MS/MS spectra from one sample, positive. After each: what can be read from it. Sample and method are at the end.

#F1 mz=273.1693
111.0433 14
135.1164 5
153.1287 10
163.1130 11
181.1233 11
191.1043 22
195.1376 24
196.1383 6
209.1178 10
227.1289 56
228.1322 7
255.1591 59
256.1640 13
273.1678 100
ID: C14H25O5+; most likely C14H24O5 as [M+H]+. No structure assigned. It comes off at 4.7 min.
Peak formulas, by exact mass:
  m/z 111.0433 C6H7O2+
  m/z 135.1164 C10H15+
  m/z 181.1233 C11H17O2+
  m/z 195.1376 C12H19O2+
  m/z 209.1178 C12H17O3+
  m/z 227.1289 C12H19O4+
  m/z 255.1591 C14H23O4+
  m/z 273.1678 C14H25O5+ precursor

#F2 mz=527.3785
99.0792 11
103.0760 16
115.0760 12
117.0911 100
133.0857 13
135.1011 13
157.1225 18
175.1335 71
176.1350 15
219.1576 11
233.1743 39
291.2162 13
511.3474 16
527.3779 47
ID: C26H55O10+; most likely C26H54O10 as [M+H]+. No structure assigned. Class: Organooxygen compounds. It comes off at 4.6 min.
Peak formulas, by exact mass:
  m/z 99.0792 C6H11O+
  m/z 103.0760 C5H11O2+
  m/z 115.0760 C6H11O2+
  m/z 117.0911 C6H13O2+
  m/z 133.0857 C6H13O3+
  m/z 135.1011 C6H15O3+
  m/z 157.1225 C9H17O2+
  m/z 175.1335 C9H19O3+
  m/z 219.1576 C11H23O4+
  m/z 233.1743 C12H25O4+
  m/z 291.2162 C15H31O5+
  m/z 511.3474 C25H51O10+
  m/z 527.3779 C26H55O10+ precursor

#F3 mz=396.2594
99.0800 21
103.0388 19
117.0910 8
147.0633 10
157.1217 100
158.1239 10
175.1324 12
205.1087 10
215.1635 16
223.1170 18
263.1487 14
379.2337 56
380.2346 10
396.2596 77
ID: C18H38NO8+; most likely C18H34O8 as [M+NH4]+. No structure assigned. Class: Carboxylic acids and derivatives. It comes off at 4.2 min.
Peak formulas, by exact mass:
  m/z 99.0800 C6H11O+
  m/z 103.0388 C4H7O3+
  m/z 117.0910 C6H13O2+
  m/z 157.1217 C9H17O2+
  m/z 175.1324 C9H19O3+
  m/z 205.1087 C12H15NO2+•
  m/z 215.1635 C12H23O3+
  m/z 223.1170 C9H19O6+
  m/z 263.1487 C12H23O6+
  m/z 379.2337 C18H35O8+
  m/z 396.2596 C18H38NO8+ precursor

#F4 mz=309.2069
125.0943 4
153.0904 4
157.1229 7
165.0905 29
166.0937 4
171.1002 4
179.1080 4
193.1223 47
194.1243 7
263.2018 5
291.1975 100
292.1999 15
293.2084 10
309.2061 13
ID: C18H29O4+; most likely C18H28O4 as [M+H]+. No structure assigned. It comes off at 6.1 min.
Peak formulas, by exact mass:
  m/z 157.1229 C9H17O2+
  m/z 165.0905 C10H13O2+
  m/z 171.1002 C9H15O3+
  m/z 193.1223 C12H17O2+
  m/z 263.2018 C17H27O2+
  m/z 291.1975 C18H27O3+
  m/z 309.2061 C18H29O4+ precursor
Possible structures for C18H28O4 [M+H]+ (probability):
  CCCc1oc(C(=O)CCCCCCCC(=O)O)c(C)c1C (in silico), p=0.13
  other, p=0.87

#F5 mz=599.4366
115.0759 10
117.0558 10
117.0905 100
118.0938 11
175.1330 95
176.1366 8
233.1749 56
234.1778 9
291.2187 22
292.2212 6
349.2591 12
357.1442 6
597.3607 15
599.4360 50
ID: PPG (10), CC(O)COC(C)COC(C)COC(C)COC(C)COC(C)COC(C)COC(C)COC(C)COC(C)CO or a close isomer (C30H62O11, [M+H]+). Class: Organooxygen compounds. It comes off at 5.2 min.
Peak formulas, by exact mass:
  m/z 115.0759 C6H11O2+
  m/z 117.0558 C5H9O3+
  m/z 117.0905 C6H13O2+
  m/z 175.1330 C9H19O3+
  m/z 233.1749 C12H25O4+
  m/z 349.2591 C18H37O6+
  m/z 599.4360 C30H63O11+ precursor
Possible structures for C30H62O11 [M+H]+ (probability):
  PPG (10), CC(O)COC(C)COC(C)COC(C)COC(C)COC(C)COC(C)COC(C)COC(C)COC(C)CO, p=0.43
  CC(O)COC(C)COC(C)COC(C)COC(C)COCC(C)OCC(C)OCC(C)OCC(C)OCC(C)O, p=0.13
  other, p=0.44

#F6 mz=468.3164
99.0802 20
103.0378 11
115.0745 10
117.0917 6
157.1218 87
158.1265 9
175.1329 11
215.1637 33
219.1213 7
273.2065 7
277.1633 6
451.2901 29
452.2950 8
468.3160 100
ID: C22H46NO9+; most likely C22H42O9 as [M+NH4]+. No structure assigned. It comes off at 4.9 min.
Peak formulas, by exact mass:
  m/z 99.0802 C6H11O+
  m/z 103.0378 C4H7O3+
  m/z 115.0745 C6H11O2+
  m/z 117.0917 C6H13O2+
  m/z 157.1218 C9H17O2+
  m/z 175.1329 C9H19O3+
  m/z 215.1637 C12H23O3+
  m/z 219.1213 C10H19O5+
  m/z 273.2065 C15H29O4+
  m/z 277.1633 C13H25O6+
  m/z 451.2901 C22H43O9+
  m/z 468.3160 C22H46NO9+ precursor

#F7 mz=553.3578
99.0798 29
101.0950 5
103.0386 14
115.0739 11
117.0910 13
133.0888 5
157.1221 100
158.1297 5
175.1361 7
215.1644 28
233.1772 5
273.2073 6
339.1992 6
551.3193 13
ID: C27H53O11+; most likely C27H52O11 as [M+H]+. No structure assigned. Class: Carboxylic acids and derivatives. It comes off at 5.3 min.
Peak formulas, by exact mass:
  m/z 99.0798 C6H11O+
  m/z 101.0950 C6H13O+
  m/z 103.0386 C4H7O3+
  m/z 117.0910 C6H13O2+
  m/z 157.1221 C9H17O2+
  m/z 215.1644 C12H23O3+
  m/z 273.2073 C15H29O4+
  m/z 339.1992 C15H31O8+

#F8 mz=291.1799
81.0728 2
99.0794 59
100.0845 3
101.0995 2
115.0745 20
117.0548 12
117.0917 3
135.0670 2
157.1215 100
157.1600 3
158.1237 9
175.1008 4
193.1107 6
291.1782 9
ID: The ion is C14H27O6+. It comes off at 4.0 min.
Peak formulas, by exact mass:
  m/z 99.0794 C6H11O+
  m/z 115.0745 C6H11O2+
  m/z 117.0548 C5H9O3+
  m/z 157.1215 C9H17O2+
  m/z 291.1782 C14H27O6+ precursor

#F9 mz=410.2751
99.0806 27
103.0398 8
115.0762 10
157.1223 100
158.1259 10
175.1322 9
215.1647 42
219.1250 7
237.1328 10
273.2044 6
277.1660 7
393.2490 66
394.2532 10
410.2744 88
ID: C19H40NO8+; most likely C19H36O8 as [M+NH4]+. No structure assigned. Class: Carboxylic acids and derivatives. It comes off at 4.6 min.
Peak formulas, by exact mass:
  m/z 99.0806 C6H11O+
  m/z 103.0398 C4H7O3+
  m/z 115.0762 C6H11O2+
  m/z 157.1223 C9H17O2+
  m/z 175.1322 C9H19O3+
  m/z 215.1647 C12H23O3+
  m/z 237.1328 C10H21O6+
  m/z 273.2044 C15H29O4+
  m/z 277.1660 C13H25O6+
  m/z 393.2490 C19H37O8+
  m/z 410.2744 C19H40NO8+ precursor

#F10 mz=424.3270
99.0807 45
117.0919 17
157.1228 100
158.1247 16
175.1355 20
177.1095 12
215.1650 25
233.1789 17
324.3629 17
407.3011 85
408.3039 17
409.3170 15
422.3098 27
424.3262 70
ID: The ion is C21H46NO7+. It comes off at 5.4 min.
Peak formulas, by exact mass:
  m/z 99.0807 C6H11O+
  m/z 117.0919 C6H13O2+
  m/z 157.1228 C9H17O2+
  m/z 175.1355 C12H17N+•
  m/z 215.1650 C12H23O3+
  m/z 233.1789 C15H23NO+•
  m/z 407.3011 C21H43O7+
  m/z 424.3262 C21H46NO7+ precursor

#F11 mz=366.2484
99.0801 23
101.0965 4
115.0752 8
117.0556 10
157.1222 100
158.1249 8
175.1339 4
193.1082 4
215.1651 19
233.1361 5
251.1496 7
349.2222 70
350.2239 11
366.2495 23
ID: C17H36NO7+; most likely C17H32O7 as [M+NH4]+. No structure assigned. It comes off at 4.5 min.
Peak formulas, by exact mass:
  m/z 99.0801 C6H11O+
  m/z 101.0965 C6H13O+
  m/z 115.0752 C6H11O2+
  m/z 117.0556 C5H9O3+
  m/z 157.1222 C9H17O2+
  m/z 175.1339 C9H19O3+
  m/z 215.1651 C12H23O3+
  m/z 251.1496 C11H23O6+
  m/z 349.2222 C17H33O7+
  m/z 366.2495 C17H36NO7+ precursor

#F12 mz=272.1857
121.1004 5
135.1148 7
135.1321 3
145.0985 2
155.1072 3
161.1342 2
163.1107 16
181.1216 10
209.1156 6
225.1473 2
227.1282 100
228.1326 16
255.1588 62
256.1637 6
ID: C14H26NO4+; most likely C14H22O4 as [M+NH4]+. No structure assigned. It comes off at 5.2 min.
Peak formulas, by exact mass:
  m/z 121.1004 C9H13+
  m/z 163.1107 C11H15O+
  m/z 181.1216 C11H17O2+
  m/z 209.1156 C12H17O3+
  m/z 227.1282 C12H19O4+
  m/z 255.1588 C14H23O4+

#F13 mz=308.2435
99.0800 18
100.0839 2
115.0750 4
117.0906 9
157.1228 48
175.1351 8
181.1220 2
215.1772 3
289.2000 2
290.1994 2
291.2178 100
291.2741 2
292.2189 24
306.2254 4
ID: C15H34NO5+; most likely C15H30O5 as [M+NH4]+. No structure assigned. It comes off at 4.4 min.
Peak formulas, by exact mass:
  m/z 99.0800 C6H11O+
  m/z 115.0750 C6H11O2+
  m/z 117.0906 C6H13O2+
  m/z 157.1228 C9H17O2+
  m/z 291.2178 C15H31O5+
Possible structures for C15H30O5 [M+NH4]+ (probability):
  C=CCOCC(C)OCC(C)OCC(C)OCC(C)O, p=0.14
  other, p=0.86

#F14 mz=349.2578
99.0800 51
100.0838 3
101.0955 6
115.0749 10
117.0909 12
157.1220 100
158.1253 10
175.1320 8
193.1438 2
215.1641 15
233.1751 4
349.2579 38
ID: The ion is C18H37O6+. It comes off at 4.8 min.
Peak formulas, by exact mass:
  m/z 99.0800 C6H11O+
  m/z 101.0955 C6H13O+
  m/z 115.0749 C6H11O2+
  m/z 117.0909 C6H13O2+
  m/z 157.1220 C9H17O2+
  m/z 175.1320 C9H19O3+
  m/z 215.1641 C12H23O3+
  m/z 233.1751 C12H25O4+
  m/z 349.2579 C18H37O6+ precursor

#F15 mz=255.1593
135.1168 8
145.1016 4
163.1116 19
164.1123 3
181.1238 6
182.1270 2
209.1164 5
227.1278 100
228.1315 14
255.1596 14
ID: C14H23O4+; most likely C14H22O4 as [M+H]+. No structure assigned. It comes off at 5.1 min.
Peak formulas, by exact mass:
  m/z 135.1168 C10H15+
  m/z 163.1116 C11H15O+
  m/z 209.1164 C12H17O3+
  m/z 227.1278 C12H19O4+
  m/z 255.1596 C14H23O4+ precursor

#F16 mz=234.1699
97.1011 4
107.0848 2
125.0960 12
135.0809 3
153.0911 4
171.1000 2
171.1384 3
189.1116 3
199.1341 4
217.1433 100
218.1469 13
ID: The ion is C11H24NO4+. It comes off at 4.5 min.
Peak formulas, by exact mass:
  m/z 125.0960 C8H13O+
  m/z 153.0911 C9H13O2+
  m/z 199.1341 C11H19O3+
  m/z 217.1433 C11H21O4+

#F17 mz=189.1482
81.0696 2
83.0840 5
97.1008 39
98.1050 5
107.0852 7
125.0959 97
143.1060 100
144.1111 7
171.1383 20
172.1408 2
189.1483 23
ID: C10H21O3+; most likely C10H20O3 as [M+H]+. No structure assigned. Class: Fatty Acyls. It comes off at 4.1 min.
Peak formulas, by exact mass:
  m/z 97.1008 C7H13+
  m/z 107.0852 C8H11+
  m/z 125.0959 C8H13O+
  m/z 143.1060 C8H15O2+
  m/z 171.1383 C10H19O2+
  m/z 189.1483 C10H21O3+ precursor
Possible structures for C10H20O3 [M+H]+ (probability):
  ethyl 8-hydroxyoctanoate, CCOC(=O)CCCCCCCO, p=0.44
  r-ethyl-3-hydroxyoctanoate, CCCCCC(O)CC(=O)OCC, p=0.03
  other, p=0.53

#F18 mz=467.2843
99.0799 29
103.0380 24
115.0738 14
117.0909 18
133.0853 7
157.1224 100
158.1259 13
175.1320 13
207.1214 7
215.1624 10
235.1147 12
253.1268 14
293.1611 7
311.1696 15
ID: C22H43O10+; most likely C22H42O10 as [M+H]+. No structure assigned. Class: Carboxylic acids and derivatives. It comes off at 4.3 min.
Peak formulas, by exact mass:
  m/z 99.0799 C6H11O+
  m/z 103.0380 C4H7O3+
  m/z 117.0909 C6H13O2+
  m/z 133.0853 C6H13O3+
  m/z 157.1224 C9H17O2+
  m/z 175.1320 C9H19O3+
  m/z 207.1214 C9H19O5+
  m/z 215.1624 C12H23O3+
  m/z 253.1268 C10H21O7+
  m/z 293.1611 C13H25O7+
  m/z 311.1696 C13H27O8+

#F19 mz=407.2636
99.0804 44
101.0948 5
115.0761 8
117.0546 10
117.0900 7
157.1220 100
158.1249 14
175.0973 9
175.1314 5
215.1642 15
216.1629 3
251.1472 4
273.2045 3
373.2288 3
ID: C20H39O8+; most likely C20H38O8 as [M+H]+. No structure assigned. It comes off at 5.0 min.
Peak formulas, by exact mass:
  m/z 99.0804 C6H11O+
  m/z 101.0948 C6H13O+
  m/z 115.0761 C6H11O2+
  m/z 117.0546 C5H9O3+
  m/z 117.0900 C6H13O2+
  m/z 157.1220 C9H17O2+
  m/z 175.0973 C8H15O4+
  m/z 175.1314 C9H19O3+
  m/z 215.1642 C12H23O3+
  m/z 251.1472 C11H23O6+

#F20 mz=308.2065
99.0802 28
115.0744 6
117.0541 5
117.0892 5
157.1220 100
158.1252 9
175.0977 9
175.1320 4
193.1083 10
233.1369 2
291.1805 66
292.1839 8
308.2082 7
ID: The ion is C14H30NO6+. It comes off at 4.0 min.
Peak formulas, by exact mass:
  m/z 99.0802 C6H11O+
  m/z 115.0744 C6H11O2+
  m/z 117.0541 C5H9O3+
  m/z 157.1220 C9H17O2+
  m/z 175.0977 C8H15O4+
  m/z 193.1083 C8H17O5+
  m/z 291.1805 C14H27O6+
  m/z 308.2082 C14H30NO6+ precursor

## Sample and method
Acquired on: maXis
Study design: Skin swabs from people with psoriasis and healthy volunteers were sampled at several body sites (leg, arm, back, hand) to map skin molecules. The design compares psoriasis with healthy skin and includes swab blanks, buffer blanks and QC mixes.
Run type: blank
Title: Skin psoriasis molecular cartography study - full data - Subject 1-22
